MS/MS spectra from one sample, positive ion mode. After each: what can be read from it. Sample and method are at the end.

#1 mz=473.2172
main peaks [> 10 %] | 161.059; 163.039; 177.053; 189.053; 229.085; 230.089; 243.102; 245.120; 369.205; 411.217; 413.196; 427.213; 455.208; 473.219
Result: Composition C26H33O8+; not identified further. It comes off at 177 s.
Structure candidates for C26H32O8 [M+H]+, most likely first: CC1(C)OC2CC(=O)OCC23C1CC(O)C1(C)C3CCC2(C)C(c3ccoc3)OC(=O)C3OC321 (0.15); deoxylimonoic acid, CC1=C2CC(=O)OC(c3ccoc3)C2(C)CCC1C12COC(=O)CC1OC(C)(C)C2CC(=O)O (0.07); Isoobacunoic acid, CC1(C)OC(CC(=O)O)C2(C)C1CC(=O)C1(C)C2CCC2(C)C(c3ccoc3)OC(=O)C3OC321 (0.04); something else (0.74)

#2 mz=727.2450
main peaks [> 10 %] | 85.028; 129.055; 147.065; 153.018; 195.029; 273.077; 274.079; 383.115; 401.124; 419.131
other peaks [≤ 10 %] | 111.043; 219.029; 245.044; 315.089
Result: Likely formula C33H42O18 ([M+H]+, ion C33H43O18+). Likely class: Flavonoids. It comes off at 160 s.
Structure candidates for C33H42O18 [M+H]+, most likely first: Naringin 6''-rhamnoside, CC1OC(OCC2OC(Oc3cc(O)c4c(c3)OC(c3ccc(O)cc3)CC4=O)C(OC3OC(C)C(O)C(O)C3O)C(O)C2O)C(O)C(O)C1O (0.16); CC1OC(OC2C(OC3C(Oc4cc(O)c5c(c4)OC(c4ccc(O)cc4)CC5=O)OC(CO)C(O)C3O)OC(C)C(O)C2O)C(O)C(O)C1O (in silico) (0.04); something else (0.80)

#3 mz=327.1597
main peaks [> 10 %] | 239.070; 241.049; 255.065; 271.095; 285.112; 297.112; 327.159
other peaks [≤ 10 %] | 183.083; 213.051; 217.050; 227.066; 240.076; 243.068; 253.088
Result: Likely formula C20H22O4 ([M+H]+, ion C20H23O4+). It comes off at 160 s.
Structure candidates for C20H22O4 [M+H]+, most likely first: Dentatin, C=CC(C)(C)c1c2c(c(OC)c3ccc(=O)oc13)C=CC(C)(C)O2 (0.29); C=CC(C)(C)c1c(OC)c2c(c3ccc(=O)oc13)OC(C)(C)C=C2 (0.17); something else (0.54)

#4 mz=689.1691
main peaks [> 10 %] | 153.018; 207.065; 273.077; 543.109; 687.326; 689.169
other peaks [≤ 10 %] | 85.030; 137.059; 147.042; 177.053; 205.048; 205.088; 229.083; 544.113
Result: Composition C30H34NaO17+; not identified further. It comes off at 177 s.

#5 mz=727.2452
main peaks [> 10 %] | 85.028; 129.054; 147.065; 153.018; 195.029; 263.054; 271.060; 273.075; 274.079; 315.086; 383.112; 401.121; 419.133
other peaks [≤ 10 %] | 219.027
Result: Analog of Theaflavanoside II (CC1OC(OC2C(Oc3cc(O)c4c(c3)OC(c3ccc(O)cc3)CC4=O)OC(COC3OCC(O)C(O)C3O)C(O)C2O)C(O)C(O)C1O); mass difference +14.0157, +CH2. (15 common, 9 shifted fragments) Formula C33H42O18, [M+H]+. The link is tentative. It comes off at 158 s.

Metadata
Species: Citrus sinensis
Mass spectrometer: maXis 4G
Preparation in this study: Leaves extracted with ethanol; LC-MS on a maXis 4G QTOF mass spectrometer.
Material: leaf
Extract: ethanol
Method: maXis 4G LC-MS
Title: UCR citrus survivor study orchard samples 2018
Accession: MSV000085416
